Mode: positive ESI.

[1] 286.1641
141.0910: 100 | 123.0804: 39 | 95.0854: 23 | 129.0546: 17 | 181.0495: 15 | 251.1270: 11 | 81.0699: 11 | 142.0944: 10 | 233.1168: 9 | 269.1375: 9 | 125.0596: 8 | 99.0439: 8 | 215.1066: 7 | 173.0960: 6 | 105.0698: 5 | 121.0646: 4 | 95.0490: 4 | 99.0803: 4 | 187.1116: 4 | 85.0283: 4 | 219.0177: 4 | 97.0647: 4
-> C14H24NO5+; most likely C14H20O5 as [M+NH4]+. No structure assigned. tR 140 s.
Structure candidates for C14H20O5 [M+NH4]+, most likely first: CC1(C2CCC(C3(C)CCC(=O)O3)O2)CCC(=O)O1 0.10 | none of these 0.90
Peak assignments: m/z 81.0699 C6H9+ | m/z 95.0490 C6H7O+ (loss of C8H17NO4) | m/z 95.0854 C7H11+ (loss of C7H13NO5) | m/z 99.0439 C5H7O2+ (loss of C9H17NO3) | m/z 99.0803 C6H11O+ (loss of C8H13NO4) | m/z 105.0698 C8H9+ (loss of C6H15NO5) | m/z 121.0646 C8H9O+ (loss of C6H15NO4) | m/z 125.0596 C7H9O2+ (loss of C7H15NO3) | m/z 129.0546 C6H9O3+ (loss of C8H15NO2) | m/z 141.0910 C8H13O2+ (loss of C6H11NO3) | m/z 173.0960 C12H13O+ (loss of C2H11NO4) | m/z 187.1116 C13H15O+ (loss of CH9NO4) | m/z 215.1066 C14H15O2+ (loss of H9NO3) | m/z 233.1168 C14H17O3+ (loss of 2 H2O + NH3) | m/z 251.1270 C14H19O4+ (loss of H2O + NH3) | m/z 269.1375 C14H21O5+ (loss of NH3)

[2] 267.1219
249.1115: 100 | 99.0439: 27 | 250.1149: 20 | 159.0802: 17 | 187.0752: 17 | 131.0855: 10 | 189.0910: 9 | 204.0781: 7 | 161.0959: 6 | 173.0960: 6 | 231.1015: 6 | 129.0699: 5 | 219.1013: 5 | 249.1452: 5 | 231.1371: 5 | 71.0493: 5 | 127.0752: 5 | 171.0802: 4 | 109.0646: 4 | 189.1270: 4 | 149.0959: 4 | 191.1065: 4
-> Composition C14H19O5+; not identified further. This ion alone may not settle the call. tR 145 s.
Peak assignments: m/z 71.0493 C4H7O+ (loss of C10H12O4) | m/z 99.0439 C5H7O2+ (loss of C9H12O3) | m/z 127.0752 C7H11O2+ (loss of C7H8O3) | m/z 129.0699 C10H9+ (loss of C4H10O5) | m/z 131.0855 C10H11+ (loss of C4H8O5) | m/z 159.0802 C11H11O+ (loss of C3H8O4) | m/z 161.0959 C11H13O+ (loss of C3H6O4) | m/z 171.0802 C12H11O+ (loss of C2H8O4) | m/z 173.0960 C12H13O+ (loss of C2H6O4) | m/z 187.0752 C12H11O2+ (loss of C2H8O3) | m/z 189.0910 C12H13O2+ (loss of C2H6O3) | m/z 219.1013 C13H15O3+ (loss of CH4O2) | m/z 231.1015 C14H15O3+ (loss of 2 H2O) | m/z 249.1115 C14H17O4+ (loss of H2O)

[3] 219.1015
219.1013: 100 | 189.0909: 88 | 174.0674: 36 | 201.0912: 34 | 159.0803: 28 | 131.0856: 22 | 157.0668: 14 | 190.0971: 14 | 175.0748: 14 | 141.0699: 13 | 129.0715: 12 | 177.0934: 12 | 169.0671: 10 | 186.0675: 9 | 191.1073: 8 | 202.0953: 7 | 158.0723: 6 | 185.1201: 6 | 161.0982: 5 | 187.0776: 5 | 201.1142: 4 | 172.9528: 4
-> Composition C13H15O3+; not identified further. tR 146 s.
Peak assignments: m/z 131.0856 C10H11+ (loss of C3H4O3) | m/z 141.0699 C11H9+ (loss of C2H6O3) | m/z 159.0803 C11H11O+ (loss of C2H4O2) | m/z 174.0674 C11H10O2+• | m/z 175.0748 C11H11O2+ (loss of C2H4O) | m/z 186.0675 C12H10O2+• | m/z 189.0909 C12H13O2+ (loss of CH2O) | m/z 191.1073 C12H15O2+ (loss of CO) | m/z 201.0912 C13H13O2+ (loss of H2O) | m/z 219.1013 C13H15O3+ (precursor)

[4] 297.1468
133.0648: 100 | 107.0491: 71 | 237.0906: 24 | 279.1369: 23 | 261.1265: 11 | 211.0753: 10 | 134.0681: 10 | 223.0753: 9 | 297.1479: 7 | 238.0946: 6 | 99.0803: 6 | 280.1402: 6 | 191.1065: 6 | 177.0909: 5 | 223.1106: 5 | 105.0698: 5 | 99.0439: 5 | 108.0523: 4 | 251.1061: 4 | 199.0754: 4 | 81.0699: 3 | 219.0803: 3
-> Composition C19H21O3+; not identified further. tR 165 s.
Peak assignments: m/z 99.0439 C5H7O2+ (loss of C14H14O) | m/z 99.0803 C6H11O+ (loss of C13H10O2) | m/z 105.0698 C8H9+ (loss of C11H12O3) | m/z 107.0491 C7H7O+ (loss of C12H14O2) | m/z 133.0648 C9H9O+ (loss of C10H12O2) | m/z 177.0909 C11H13O2+ (loss of C8H8O) | m/z 191.1065 C12H15O2+ (loss of C7H6O) | m/z 211.0753 C14H11O2+ (loss of C5H10O) | m/z 223.0753 C15H11O2+ (loss of C4H10O) | m/z 223.1106 C16H15O+ (loss of C3H6O2) | m/z 237.0906 C16H13O2+ (loss of C3H8O) | m/z 261.1265 C19H17O+ (loss of 2 H2O) | m/z 279.1369 C19H19O2+ (loss of H2O) | m/z 297.1479 C19H21O3+ (precursor)

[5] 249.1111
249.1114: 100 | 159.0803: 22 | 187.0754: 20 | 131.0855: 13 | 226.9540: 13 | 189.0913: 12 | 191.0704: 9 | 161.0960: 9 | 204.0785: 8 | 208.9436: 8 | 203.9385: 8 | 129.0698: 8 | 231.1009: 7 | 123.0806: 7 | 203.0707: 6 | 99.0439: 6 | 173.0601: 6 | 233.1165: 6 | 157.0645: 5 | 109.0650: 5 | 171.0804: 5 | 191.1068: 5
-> Composition C14H17O4+; not identified further. tR 139 s.
Peak assignments: m/z 99.0439 C5H7O2+ (loss of C9H10O2) | m/z 109.0650 C7H9O+ (loss of C7H8O3) | m/z 129.0698 C10H9+ (loss of C4H8O4) | m/z 131.0855 C10H11+ (loss of C4H6O4) | m/z 157.0645 C11H9O+ (loss of C3H8O3) | m/z 159.0803 C11H11O+ (loss of C3H6O3) | m/z 161.0960 C11H13O+ (loss of C3H4O3) | m/z 171.0804 C12H11O+ (loss of C2H6O3) | m/z 173.0601 C11H9O2+ (loss of C3H8O2) | m/z 187.0754 C12H11O2+ (loss of C2H6O2) | m/z 189.0913 C12H13O2+ (loss of C2H4O2) | m/z 191.0704 C11H11O3+ (loss of C3H6O) | m/z 191.1068 C12H15O2+ (loss of C2H2O2) | m/z 203.0707 C12H11O3+ (loss of C2H6O) | m/z 204.0785 C12H12O3+• | m/z 231.1009 C14H15O3+ (loss of H2O) | m/z 249.1114 C14H17O4+ (precursor)

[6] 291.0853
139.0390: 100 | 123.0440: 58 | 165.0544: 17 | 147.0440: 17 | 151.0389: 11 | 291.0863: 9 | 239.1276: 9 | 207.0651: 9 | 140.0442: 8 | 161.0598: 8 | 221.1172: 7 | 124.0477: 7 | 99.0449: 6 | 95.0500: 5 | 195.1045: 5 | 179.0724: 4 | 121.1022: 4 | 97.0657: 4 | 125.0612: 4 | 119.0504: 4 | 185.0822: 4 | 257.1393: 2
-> C15H14O6, [M+H]+: epicatechin or an isomer (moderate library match). Oc1cc(O)c2c(c1)OC(c1ccc(O)c(O)c1)C(O)C2 Alternative with the same formula: 3`,4,4`,5,7-Pentahydroxyflavan (Oc1cc(O)c2c(c1)OC(c1ccc(O)c(O)c1)CC2O). tR 91 s.
Peak assignments: m/z 95.0500 C6H7O+ (loss of C9H8O5) | m/z 123.0440 C7H7O2+ (loss of C8H8O4) | m/z 139.0390 C7H7O3+ (loss of C8H8O3) | m/z 147.0440 C9H7O2+ (loss of C6H8O4) | m/z 151.0389 C8H7O3+ (loss of C7H8O3) | m/z 161.0598 C10H9O2+ (loss of C5H6O4) | m/z 165.0544 C9H9O3+ (loss of C6H6O3) | m/z 207.0651 C11H11O4+ (loss of C4H4O2) | m/z 291.0863 C15H15O6+ (precursor)

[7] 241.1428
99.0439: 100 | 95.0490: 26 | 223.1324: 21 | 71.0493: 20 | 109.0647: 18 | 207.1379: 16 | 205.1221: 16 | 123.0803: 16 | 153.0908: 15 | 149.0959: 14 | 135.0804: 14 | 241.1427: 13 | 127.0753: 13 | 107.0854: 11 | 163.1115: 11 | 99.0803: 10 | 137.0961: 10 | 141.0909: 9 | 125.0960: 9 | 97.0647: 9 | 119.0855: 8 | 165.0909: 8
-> C13H21O4+; most likely C13H20O4 as [M+H]+. No structure assigned. tR 119 s.
Peak assignments: m/z 71.0493 C4H7O+ (loss of C9H14O3) | m/z 95.0490 C6H7O+ (loss of C7H14O3) | m/z 97.0647 C6H9O+ (loss of C7H12O3) | m/z 99.0439 C5H7O2+ (loss of C8H14O2) | m/z 99.0803 C6H11O+ (loss of C7H10O3) | m/z 107.0854 C8H11+ (loss of C5H10O4) | m/z 109.0647 C7H9O+ (loss of C6H12O3) | m/z 119.0855 C9H11+ (loss of C4H10O4) | m/z 127.0753 C7H11O2+ (loss of C6H10O2) | m/z 135.0804 C9H11O+ (loss of C4H10O3) | m/z 137.0961 C9H13O+ (loss of C4H8O3) | m/z 141.0909 C8H13O2+ (loss of C5H8O2) | m/z 149.0959 C10H13O+ (loss of C3H8O3) | m/z 153.0908 C9H13O2+ (loss of C4H8O2) | m/z 163.1115 C11H15O+ (loss of C2H6O3) | m/z 165.0909 C10H13O2+ (loss of C3H8O2) | m/z 205.1221 C13H17O2+ (loss of 2 H2O) | m/z 223.1324 C13H19O3+ (loss of H2O) | m/z 241.1427 C13H21O4+ (precursor)

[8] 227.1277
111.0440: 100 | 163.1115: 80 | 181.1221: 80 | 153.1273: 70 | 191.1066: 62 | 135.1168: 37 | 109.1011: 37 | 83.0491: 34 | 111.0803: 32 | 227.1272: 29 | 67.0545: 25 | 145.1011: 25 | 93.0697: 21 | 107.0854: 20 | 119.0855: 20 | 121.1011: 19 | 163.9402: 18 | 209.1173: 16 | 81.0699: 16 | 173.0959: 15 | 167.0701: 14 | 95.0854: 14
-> Composition C12H19O4+; not identified further. May be an in-source fragment. tR 173 s.
Peak assignments: m/z 67.0545 C5H7+ (loss of C7H12O4) | m/z 81.0699 C6H9+ (loss of C6H10O4) | m/z 83.0491 C5H7O+ (loss of C7H12O3) | m/z 93.0697 C7H9+ (loss of C5H10O4) | m/z 95.0854 C7H11+ (loss of C5H8O4) | m/z 107.0854 C8H11+ (loss of C4H8O4) | m/z 109.1011 C8H13+ (loss of C4H6O4) | m/z 111.0440 C6H7O2+ (loss of C6H12O2) | m/z 111.0803 C7H11O+ (loss of C5H8O3) | m/z 119.0855 C9H11+ (loss of C3H8O4) | m/z 135.1168 C10H15+ (loss of C2H4O4) | m/z 145.1011 C11H13+ (loss of CH6O4) | m/z 153.1273 C10H17O+ (loss of C2H2O3) | m/z 163.1115 C11H15O+ (loss of CH2O2 + H2O) | m/z 167.0701 C9H11O3+ (loss of C3H8O) | m/z 173.0959 C12H13O+ (loss of 3 H2O) | m/z 181.1221 C11H17O2+ (loss of CH2O2) | m/z 191.1066 C12H15O2+ (loss of 2 H2O) | m/z 209.1173 C12H17O3+ (loss of H2O) | m/z 227.1272 C12H19O4+ (precursor)

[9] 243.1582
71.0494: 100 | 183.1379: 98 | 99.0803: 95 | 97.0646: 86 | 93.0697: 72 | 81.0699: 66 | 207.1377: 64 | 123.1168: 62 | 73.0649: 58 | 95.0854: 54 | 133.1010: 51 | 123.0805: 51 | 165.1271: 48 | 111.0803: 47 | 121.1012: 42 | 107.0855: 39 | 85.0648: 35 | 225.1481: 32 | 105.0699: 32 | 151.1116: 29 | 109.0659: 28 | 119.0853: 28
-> C13H23O4+; most likely C13H22O4 as [M+H]+. No structure assigned. tR 168 s.
Peak assignments: m/z 71.0494 C4H7O+ (loss of C9H16O3) | m/z 73.0649 C4H9O+ (loss of C9H14O3) | m/z 81.0699 C6H9+ (loss of C7H14O4) | m/z 85.0648 C5H9O+ (loss of C8H14O3) | m/z 93.0697 C7H9+ (loss of C6H14O4) | m/z 95.0854 C7H11+ (loss of C6H12O4) | m/z 97.0646 C6H9O+ (loss of C7H14O3) | m/z 99.0803 C6H11O+ (loss of C7H12O3) | m/z 105.0699 C8H9+ (loss of C5H14O4) | m/z 107.0855 C8H11+ (loss of C5H12O4) | m/z 109.0659 C7H9O+ (loss of C6H14O3) | m/z 111.0803 C7H11O+ (loss of C6H12O3) | m/z 119.0853 C9H11+ (loss of C4H12O4) | m/z 123.1168 C9H15+ (loss of C4H8O4) | m/z 133.1010 C10H13+ (loss of C3H10O4) | m/z 151.1116 C10H15O+ (loss of C3H8O3) | m/z 165.1271 C11H17O+ (loss of C2H6O3) | m/z 183.1379 C11H19O2+ (loss of C2H4O2) | m/z 207.1377 C13H19O2+ (loss of 2 H2O) | m/z 225.1481 C13H21O3+ (loss of H2O)

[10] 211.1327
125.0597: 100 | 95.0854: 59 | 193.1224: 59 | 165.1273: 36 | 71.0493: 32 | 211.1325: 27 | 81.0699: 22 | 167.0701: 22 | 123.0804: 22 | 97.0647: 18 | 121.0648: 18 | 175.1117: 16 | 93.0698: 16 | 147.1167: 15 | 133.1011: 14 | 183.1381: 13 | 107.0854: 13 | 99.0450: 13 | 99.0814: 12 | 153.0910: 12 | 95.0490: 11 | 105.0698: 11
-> Composition C12H19O3+; not identified further. tR 143 s.
Peak assignments: m/z 71.0493 C4H7O+ (loss of C8H12O2) | m/z 81.0699 C6H9+ (loss of C6H10O3) | m/z 93.0698 C7H9+ (loss of C5H10O3) | m/z 95.0490 C6H7O+ (loss of C6H12O2) | m/z 95.0854 C7H11+ (loss of C5H8O3) | m/z 97.0647 C6H9O+ (loss of C6H10O2) | m/z 99.0450 C5H7O2+ (loss of C7H12O) | m/z 99.0814 C6H11O+ (loss of C6H8O2) | m/z 105.0698 C8H9+ (loss of C4H10O3) | m/z 107.0854 C8H11+ (loss of C4H8O3) | m/z 121.0648 C8H9O+ (loss of C4H10O2) | m/z 125.0597 C7H9O2+ (loss of C5H10O) | m/z 133.1011 C10H13+ (loss of C2H6O3) | m/z 147.1167 C11H15+ (loss of CH2O2 + H2O) | m/z 153.0910 C9H13O2+ (loss of C3H6O) | m/z 165.1273 C11H17O+ (loss of CH2O2) | m/z 167.0701 C9H11O3+ (loss of C3H8) | m/z 175.1117 C12H15O+ (loss of 2 H2O) | m/z 183.1381 C11H19O2+ (loss of CO) | m/z 193.1224 C12H17O2+ (loss of H2O) | m/z 211.1325 C12H19O3+ (precursor)

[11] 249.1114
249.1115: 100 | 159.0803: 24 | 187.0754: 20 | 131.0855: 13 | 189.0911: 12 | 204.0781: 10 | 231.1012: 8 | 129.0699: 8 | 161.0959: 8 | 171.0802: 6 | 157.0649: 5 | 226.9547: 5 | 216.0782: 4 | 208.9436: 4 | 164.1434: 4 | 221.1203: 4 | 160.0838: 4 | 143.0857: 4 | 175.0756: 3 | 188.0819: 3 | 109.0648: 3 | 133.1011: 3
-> Composition C14H17O4+; not identified further. tR 150 s.
Peak assignments: m/z 109.0648 C7H9O+ (loss of C7H8O3) | m/z 129.0699 C10H9+ (loss of C4H8O4) | m/z 131.0855 C10H11+ (loss of C4H6O4) | m/z 133.1011 C10H13+ (loss of C4H4O4) | m/z 143.0857 C11H11+ (loss of C3H6O4) | m/z 157.0649 C11H9O+ (loss of C3H8O3) | m/z 159.0803 C11H11O+ (loss of C3H6O3) | m/z 161.0959 C11H13O+ (loss of C3H4O3) | m/z 171.0802 C12H11O+ (loss of C2H6O3) | m/z 175.0756 C11H11O2+ (loss of C3H6O2) | m/z 187.0754 C12H11O2+ (loss of C2H6O2) | m/z 188.0819 C12H12O2+• | m/z 189.0911 C12H13O2+ (loss of C2H4O2) | m/z 204.0781 C12H12O3+• | m/z 216.0782 C13H12O3+• | m/z 231.1012 C14H15O3+ (loss of H2O) | m/z 249.1115 C14H17O4+ (precursor)

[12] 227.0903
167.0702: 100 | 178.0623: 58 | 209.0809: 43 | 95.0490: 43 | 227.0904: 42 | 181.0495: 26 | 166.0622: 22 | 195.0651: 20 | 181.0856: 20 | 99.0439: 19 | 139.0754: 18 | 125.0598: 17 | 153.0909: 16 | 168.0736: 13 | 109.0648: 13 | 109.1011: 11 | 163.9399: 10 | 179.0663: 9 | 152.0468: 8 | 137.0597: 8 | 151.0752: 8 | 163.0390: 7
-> C11H15O5+; most likely C11H14O5 as [M+H]+. No structure assigned. tR 98 s.
Peak assignments: m/z 95.0490 C6H7O+ (loss of C5H8O4) | m/z 99.0439 C5H7O2+ (loss of C6H8O3) | m/z 109.0648 C7H9O+ (loss of C4H6O4) | m/z 109.1011 C8H13+ (loss of C3H2O5) | m/z 125.0598 C7H9O2+ (loss of C4H6O3) | m/z 137.0597 C8H9O2+ (loss of C3H6O3) | m/z 139.0754 C8H11O2+ (loss of C3H4O3) | m/z 151.0752 C9H11O2+ (loss of C2H4O3) | m/z 153.0909 C9H13O2+ (loss of C2H2O3) | m/z 163.0390 C9H7O3+ (loss of C2H8O2) | m/z 166.0622 C9H10O3+• | m/z 167.0702 C9H11O3+ (loss of C2H4O2) | m/z 178.0623 C10H10O3+• | m/z 181.0495 C9H9O4+ (loss of C2H6O) | m/z 181.0856 C10H13O3+ (loss of CH2O2) | m/z 195.0651 C10H11O4+ (loss of CH4O) | m/z 209.0809 C11H13O4+ (loss of H2O) | m/z 227.0904 C11H15O5+ (precursor)

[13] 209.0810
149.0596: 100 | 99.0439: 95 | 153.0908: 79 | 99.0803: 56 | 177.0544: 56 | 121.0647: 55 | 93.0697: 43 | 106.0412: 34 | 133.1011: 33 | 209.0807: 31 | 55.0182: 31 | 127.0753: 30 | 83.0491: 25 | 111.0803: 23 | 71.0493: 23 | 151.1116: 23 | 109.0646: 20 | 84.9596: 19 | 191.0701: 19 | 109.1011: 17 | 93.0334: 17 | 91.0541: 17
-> Composition C11H13O4+; not identified further. tR 186 s.
Peak assignments: m/z 55.0182 C3H3O+ (loss of C8H10O3) | m/z 71.0493 C4H7O+ (loss of C7H6O3) | m/z 83.0491 C5H7O+ (loss of C6H6O3) | m/z 91.0541 C7H7+ (loss of C4H6O4) | m/z 93.0334 C6H5O+ (loss of C5H8O3) | m/z 93.0697 C7H9+ (loss of C4H4O4) | m/z 99.0439 C5H7O2+ (loss of C6H6O2) | m/z 106.0412 C7H6O+• | m/z 109.0646 C7H9O+ (loss of C4H4O3) | m/z 109.1011 C8H13+ (loss of C3O4) | m/z 111.0803 C7H11O+ (loss of C4H2O3) | m/z 121.0647 C8H9O+ (loss of C3H4O3) | m/z 127.0753 C7H11O2+ (loss of C4H2O2) | m/z 149.0596 C9H9O2+ (loss of C2H4O2) | m/z 153.0908 C9H13O2+ (loss of C2O2) | m/z 177.0544 C10H9O3+ (loss of CH4O) | m/z 191.0701 C11H11O3+ (loss of H2O) | m/z 209.0807 C11H13O4+ (precursor)

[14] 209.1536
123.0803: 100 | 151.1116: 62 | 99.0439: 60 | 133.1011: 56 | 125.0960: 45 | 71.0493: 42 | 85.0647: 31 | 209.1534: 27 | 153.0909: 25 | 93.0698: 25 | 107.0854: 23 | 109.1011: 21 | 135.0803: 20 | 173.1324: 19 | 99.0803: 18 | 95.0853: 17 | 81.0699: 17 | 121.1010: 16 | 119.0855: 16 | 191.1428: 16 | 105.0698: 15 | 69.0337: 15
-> Composition C13H21O2+; not identified further. tR 131 s.
Peak assignments: m/z 69.0337 C4H5O+ (loss of C9H16O) | m/z 71.0493 C4H7O+ (loss of C9H14O) | m/z 81.0699 C6H9+ (loss of C7H12O2) | m/z 85.0647 C5H9O+ (loss of C8H12O) | m/z 93.0698 C7H9+ (loss of C6H12O2) | m/z 95.0853 C7H11+ (loss of C6H10O2) | m/z 99.0439 C5H7O2+ (loss of C8H14) | m/z 99.0803 C6H11O+ (loss of C7H10O) | m/z 105.0698 C8H9+ (loss of C5H12O2) | m/z 107.0854 C8H11+ (loss of C5H10O2) | m/z 109.1011 C8H13+ (loss of C5H8O2) | m/z 119.0855 C9H11+ (loss of C4H10O2) | m/z 133.1011 C10H13+ (loss of C3H8O2) | m/z 135.0803 C9H11O+ (loss of C4H10O) | m/z 151.1116 C10H15O+ (loss of C3H6O) | m/z 153.0909 C9H13O2+ (loss of C4H8) | m/z 173.1324 C13H17+ (loss of 2 H2O) | m/z 191.1428 C13H19O+ (loss of H2O) | m/z 209.1534 C13H21O2+ (precursor)

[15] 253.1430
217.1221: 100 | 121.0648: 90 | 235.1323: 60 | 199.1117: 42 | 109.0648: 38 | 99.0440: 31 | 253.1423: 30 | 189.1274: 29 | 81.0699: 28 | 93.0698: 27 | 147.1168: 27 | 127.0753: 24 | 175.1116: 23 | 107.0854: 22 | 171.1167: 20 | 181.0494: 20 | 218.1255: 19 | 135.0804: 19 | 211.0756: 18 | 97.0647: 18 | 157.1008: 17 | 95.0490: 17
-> Composition C14H21O4+; not identified further. tR 140 s.
Peak assignments: m/z 81.0699 C6H9+ (loss of C8H12O4) | m/z 93.0698 C7H9+ (loss of C7H12O4) | m/z 95.0490 C6H7O+ (loss of C8H14O3) | m/z 97.0647 C6H9O+ (loss of C8H12O3) | m/z 99.0440 C5H7O2+ (loss of C9H14O2) | m/z 107.0854 C8H11+ (loss of C6H10O4) | m/z 109.0648 C7H9O+ (loss of C7H12O3) | m/z 121.0648 C8H9O+ (loss of C6H12O3) | m/z 127.0753 C7H11O2+ (loss of C7H10O2) | m/z 135.0804 C9H11O+ (loss of C5H10O3) | m/z 147.1168 C11H15+ (loss of C3H6O4) | m/z 157.1008 C12H13+ (loss of C2H8O4) | m/z 171.1167 C13H15+ (loss of CH6O4) | m/z 175.1116 C12H15O+ (loss of C2H6O3) | m/z 181.0494 C9H9O4+ (loss of C5H12) | m/z 189.1274 C13H17O+ (loss of CH2O2 + H2O) | m/z 199.1117 C14H15O+ (loss of 3 H2O) | m/z 217.1221 C14H17O2+ (loss of 2 H2O) | m/z 235.1323 C14H19O3+ (loss of H2O) | m/z 253.1423 C14H21O4+ (precursor)

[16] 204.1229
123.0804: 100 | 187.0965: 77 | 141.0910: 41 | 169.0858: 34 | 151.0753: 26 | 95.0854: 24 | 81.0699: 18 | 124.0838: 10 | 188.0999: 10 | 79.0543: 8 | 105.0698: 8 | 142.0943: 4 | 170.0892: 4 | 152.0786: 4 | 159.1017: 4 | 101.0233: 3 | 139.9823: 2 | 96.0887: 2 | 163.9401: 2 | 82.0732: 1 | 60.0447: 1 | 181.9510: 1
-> Composition C9H18NO4+; not identified further. tR 113 s.
Peak assignments: m/z 79.0543 C6H7+ (loss of C3H11NO4) | m/z 81.0699 C6H9+ (loss of C3H9NO4) | m/z 95.0854 C7H11+ (loss of C2H7NO4) | m/z 105.0698 C8H9+ (loss of CH9NO4) | m/z 141.0910 C8H13O2+ (loss of CH5NO2) | m/z 151.0753 C9H11O2+ (loss of 2 H2O + NH3) | m/z 169.0858 C9H13O3+ (loss of H2O + NH3) | m/z 187.0965 C9H15O4+ (loss of NH3)

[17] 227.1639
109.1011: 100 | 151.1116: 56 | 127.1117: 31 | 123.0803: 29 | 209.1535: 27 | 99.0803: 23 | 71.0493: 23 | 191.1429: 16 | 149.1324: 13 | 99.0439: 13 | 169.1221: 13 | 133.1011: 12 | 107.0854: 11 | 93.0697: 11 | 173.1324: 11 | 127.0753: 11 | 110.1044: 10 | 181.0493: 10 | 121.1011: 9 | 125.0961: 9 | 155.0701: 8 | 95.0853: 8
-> Composition C13H23O3+; not identified further. tR 147 s.
Peak assignments: m/z 71.0493 C4H7O+ (loss of C9H16O2) | m/z 93.0697 C7H9+ (loss of C6H14O3) | m/z 95.0853 C7H11+ (loss of C6H12O3) | m/z 99.0439 C5H7O2+ (loss of C8H16O) | m/z 99.0803 C6H11O+ (loss of C7H12O2) | m/z 107.0854 C8H11+ (loss of C5H12O3) | m/z 109.1011 C8H13+ (loss of C5H10O3) | m/z 127.0753 C7H11O2+ (loss of C6H12O) | m/z 127.1117 C8H15O+ (loss of C5H8O2) | m/z 133.1011 C10H13+ (loss of C3H10O3) | m/z 149.1324 C11H17+ (loss of C2H6O3) | m/z 151.1116 C10H15O+ (loss of C3H8O2) | m/z 155.0701 C8H11O3+ (loss of C5H12) | m/z 169.1221 C10H17O2+ (loss of C3H6O) | m/z 173.1324 C13H17+ (loss of 3 H2O) | m/z 191.1429 C13H19O+ (loss of 2 H2O) | m/z 209.1535 C13H21O2+ (loss of H2O)

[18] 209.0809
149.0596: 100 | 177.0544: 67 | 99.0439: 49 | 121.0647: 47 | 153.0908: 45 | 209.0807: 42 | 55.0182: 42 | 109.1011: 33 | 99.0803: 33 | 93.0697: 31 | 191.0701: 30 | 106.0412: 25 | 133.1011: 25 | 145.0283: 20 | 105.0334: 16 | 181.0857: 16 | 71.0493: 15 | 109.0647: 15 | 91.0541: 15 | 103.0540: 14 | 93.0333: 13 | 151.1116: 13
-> Composition C11H13O4+; not identified further. tR 176 s.
Peak assignments: m/z 55.0182 C3H3O+ (loss of C8H10O3) | m/z 71.0493 C4H7O+ (loss of C7H6O3) | m/z 91.0541 C7H7+ (loss of C4H6O4) | m/z 93.0333 C6H5O+ (loss of C5H8O3) | m/z 93.0697 C7H9+ (loss of C4H4O4) | m/z 99.0439 C5H7O2+ (loss of C6H6O2) | m/z 103.0540 C8H7+ (loss of C3H6O4) | m/z 105.0334 C7H5O+ (loss of C4H8O3) | m/z 106.0412 C7H6O+• | m/z 109.0647 C7H9O+ (loss of C4H4O3) | m/z 109.1011 C8H13+ (loss of C3O4) | m/z 121.0647 C8H9O+ (loss of C3H4O3) | m/z 145.0283 C9H5O2+ (loss of C2H8O2) | m/z 149.0596 C9H9O2+ (loss of C2H4O2) | m/z 153.0908 C9H13O2+ (loss of C2O2) | m/z 177.0544 C10H9O3+ (loss of CH4O) | m/z 181.0857 C10H13O3+ (loss of CO) | m/z 191.0701 C11H11O3+ (loss of H2O) | m/z 209.0807 C11H13O4+ (precursor)

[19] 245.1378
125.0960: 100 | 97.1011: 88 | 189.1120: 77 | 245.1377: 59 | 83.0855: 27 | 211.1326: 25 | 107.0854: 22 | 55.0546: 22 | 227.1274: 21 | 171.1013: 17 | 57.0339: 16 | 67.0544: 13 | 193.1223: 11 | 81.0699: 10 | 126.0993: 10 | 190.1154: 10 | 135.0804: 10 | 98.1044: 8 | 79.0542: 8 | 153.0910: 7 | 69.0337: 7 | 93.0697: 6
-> Composition C12H21O5+; not identified further. tR 144 s.
Peak assignments: m/z 55.0546 C4H7+ (loss of C8H14O5) | m/z 57.0339 C3H5O+ (loss of C9H16O4) | m/z 67.0544 C5H7+ (loss of C7H14O5) | m/z 69.0337 C4H5O+ (loss of C8H16O4) | m/z 79.0542 C6H7+ (loss of C6H14O5) | m/z 81.0699 C6H9+ (loss of C6H12O5) | m/z 83.0855 C6H11+ (loss of C6H10O5) | m/z 93.0697 C7H9+ (loss of C5H12O5) | m/z 97.1011 C7H13+ (loss of C5H8O5) | m/z 107.0854 C8H11+ (loss of C4H10O5) | m/z 135.0804 C9H11O+ (loss of C3H10O4) | m/z 153.0910 C9H13O2+ (loss of C3H8O3) | m/z 171.1013 C9H15O3+ (loss of C3H6O2) | m/z 189.1120 C9H17O4+ (loss of C3H4O) | m/z 227.1274 C12H19O4+ (loss of H2O) | m/z 245.1377 C12H21O5+ (precursor)

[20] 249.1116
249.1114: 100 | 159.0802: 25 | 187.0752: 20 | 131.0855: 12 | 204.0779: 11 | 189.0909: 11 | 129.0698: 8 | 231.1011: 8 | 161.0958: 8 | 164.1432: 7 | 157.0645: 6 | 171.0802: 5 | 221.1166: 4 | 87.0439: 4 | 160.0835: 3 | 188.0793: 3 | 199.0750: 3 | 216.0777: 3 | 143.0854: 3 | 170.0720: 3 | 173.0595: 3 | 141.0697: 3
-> Composition C14H17O4+; not identified further. tR 161 s.
Peak assignments: m/z 87.0439 C4H7O2+ (loss of C10H10O2) | m/z 129.0698 C10H9+ (loss of C4H8O4) | m/z 131.0855 C10H11+ (loss of C4H6O4) | m/z 141.0697 C11H9+ (loss of C3H8O4) | m/z 143.0854 C11H11+ (loss of C3H6O4) | m/z 157.0645 C11H9O+ (loss of C3H8O3) | m/z 159.0802 C11H11O+ (loss of C3H6O3) | m/z 161.0958 C11H13O+ (loss of C3H4O3) | m/z 170.0720 C12H10O+• | m/z 171.0802 C12H11O+ (loss of C2H6O3) | m/z 173.0595 C11H9O2+ (loss of C3H8O2) | m/z 187.0752 C12H11O2+ (loss of C2H6O2) | m/z 189.0909 C12H13O2+ (loss of C2H4O2) | m/z 199.0750 C13H11O2+ (loss of CH6O2) | m/z 204.0779 C12H12O3+• | m/z 216.0777 C13H12O3+• | m/z 221.1166 C13H17O3+ (loss of CO) | m/z 231.1011 C14H15O3+ (loss of H2O) | m/z 249.1114 C14H17O4+ (precursor)

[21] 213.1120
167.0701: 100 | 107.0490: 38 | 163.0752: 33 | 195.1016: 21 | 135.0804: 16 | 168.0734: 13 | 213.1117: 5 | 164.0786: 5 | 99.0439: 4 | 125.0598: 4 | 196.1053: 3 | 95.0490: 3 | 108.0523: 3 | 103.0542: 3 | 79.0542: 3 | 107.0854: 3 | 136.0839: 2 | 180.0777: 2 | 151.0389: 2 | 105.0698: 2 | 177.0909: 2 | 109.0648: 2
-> Composition C11H17O4+; not identified further. tR 98 s.
Peak assignments: m/z 99.0439 C5H7O2+ (loss of C6H10O2) | m/z 107.0490 C7H7O+ (loss of C4H10O3) | m/z 125.0598 C7H9O2+ (loss of C4H8O2) | m/z 135.0804 C9H11O+ (loss of C2H6O3) | m/z 163.0752 C10H11O2+ (loss of CH6O2) | m/z 167.0701 C9H11O3+ (loss of C2H6O) | m/z 195.1016 C11H15O3+ (loss of H2O) | m/z 213.1117 C11H17O4+ (precursor)

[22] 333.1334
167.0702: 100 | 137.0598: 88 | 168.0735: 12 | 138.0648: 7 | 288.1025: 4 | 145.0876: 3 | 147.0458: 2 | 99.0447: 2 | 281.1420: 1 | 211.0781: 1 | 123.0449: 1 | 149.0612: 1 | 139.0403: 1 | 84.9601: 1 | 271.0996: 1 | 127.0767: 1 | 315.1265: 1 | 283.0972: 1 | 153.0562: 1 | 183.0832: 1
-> Composition C18H21O6+; not identified further. tR 87 s.
Peak assignments: m/z 137.0598 C8H9O2+ (loss of C10H12O4) | m/z 167.0702 C9H11O3+ (loss of C9H10O3)

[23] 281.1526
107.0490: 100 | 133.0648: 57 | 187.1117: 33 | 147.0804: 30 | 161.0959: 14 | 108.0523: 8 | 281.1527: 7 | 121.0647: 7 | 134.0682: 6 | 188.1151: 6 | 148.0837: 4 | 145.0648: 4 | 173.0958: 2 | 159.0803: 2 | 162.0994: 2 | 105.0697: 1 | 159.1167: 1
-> Composition C19H21O2+; not identified further. tR 163 s.
Peak assignments: m/z 107.0490 C7H7O+ (loss of C12H14O) | m/z 121.0647 C8H9O+ (loss of C11H12O) | m/z 133.0648 C9H9O+ (loss of C10H12O) | m/z 145.0648 C10H9O+ (loss of C9H12O) | m/z 147.0804 C10H11O+ (loss of C9H10O) | m/z 161.0959 C11H13O+ (loss of C8H8O) | m/z 187.1117 C13H15O+ (loss of C6H6O) | m/z 281.1527 C19H21O2+ (precursor)

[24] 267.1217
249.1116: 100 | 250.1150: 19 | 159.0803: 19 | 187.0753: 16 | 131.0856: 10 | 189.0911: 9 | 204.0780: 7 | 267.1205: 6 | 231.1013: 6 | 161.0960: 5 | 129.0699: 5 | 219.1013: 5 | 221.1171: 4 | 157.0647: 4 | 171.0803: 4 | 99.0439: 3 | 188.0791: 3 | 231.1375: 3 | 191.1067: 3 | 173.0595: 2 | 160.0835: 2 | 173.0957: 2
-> C14H19O5+; most likely C14H18O5 as [M+H]+. No structure assigned. tR 134 s.
Peak assignments: m/z 129.0699 C10H9+ (loss of C4H10O5) | m/z 131.0856 C10H11+ (loss of C4H8O5) | m/z 159.0803 C11H11O+ (loss of C3H8O4) | m/z 161.0960 C11H13O+ (loss of C3H6O4) | m/z 187.0753 C12H11O2+ (loss of C2H8O3) | m/z 189.0911 C12H13O2+ (loss of C2H6O3) | m/z 219.1013 C13H15O3+ (loss of CH4O2) | m/z 221.1171 C13H17O3+ (loss of CH2O2) | m/z 231.1013 C14H15O3+ (loss of 2 H2O) | m/z 249.1116 C14H17O4+ (loss of H2O) | m/z 267.1205 C14H19O5+ (precursor)

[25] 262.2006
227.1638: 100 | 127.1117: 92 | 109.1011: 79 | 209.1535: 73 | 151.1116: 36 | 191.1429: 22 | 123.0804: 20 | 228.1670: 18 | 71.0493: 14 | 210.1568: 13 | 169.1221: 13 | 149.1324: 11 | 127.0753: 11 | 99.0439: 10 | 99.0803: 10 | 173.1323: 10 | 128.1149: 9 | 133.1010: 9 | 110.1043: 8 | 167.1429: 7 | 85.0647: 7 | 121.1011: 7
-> C13H28NO4+; most likely C13H24O4 as [M+NH4]+. No structure assigned. tR 147 s.
Structure candidates for C13H24O4 [M+NH4]+, most likely first: CC(=O)CCC(O)C1(C)CCC(C(C)(C)O)O1 0.11 | none of these 0.89
Peak assignments: m/z 71.0493 C4H7O+ (loss of C9H21NO3) | m/z 85.0647 C5H9O+ (loss of C8H19NO3) | m/z 99.0439 C5H7O2+ (loss of C8H21NO2) | m/z 99.0803 C6H11O+ (loss of C7H17NO3) | m/z 109.1011 C8H13+ (loss of C5H15NO4) | m/z 127.0753 C7H11O2+ (loss of C6H17NO2) | m/z 127.1117 C8H15O+ (loss of C5H13NO3) | m/z 133.1010 C10H13+ (loss of C3H15NO4) | m/z 149.1324 C11H17+ (loss of C2H11NO4) | m/z 151.1116 C10H15O+ (loss of C3H13NO3) | m/z 167.1429 C11H19O+ (loss of C2H9NO3) | m/z 169.1221 C10H17O2+ (loss of C3H11NO2) | m/z 173.1323 C13H17+ (loss of H11NO4) | m/z 191.1429 C13H19O+ (loss of H9NO3) | m/z 209.1535 C13H21O2+ (loss of 2 H2O + NH3) | m/z 227.1638 C13H23O3+ (loss of H2O + NH3)

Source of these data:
Organism: Homo sapiens
Instrument: Q Exactive
Preparation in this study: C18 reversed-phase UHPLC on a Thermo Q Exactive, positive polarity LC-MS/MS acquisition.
Method: C18 RP-UHPLC, positive mode, Q Exactive
Material: feces
Study: ONR HumanStudy
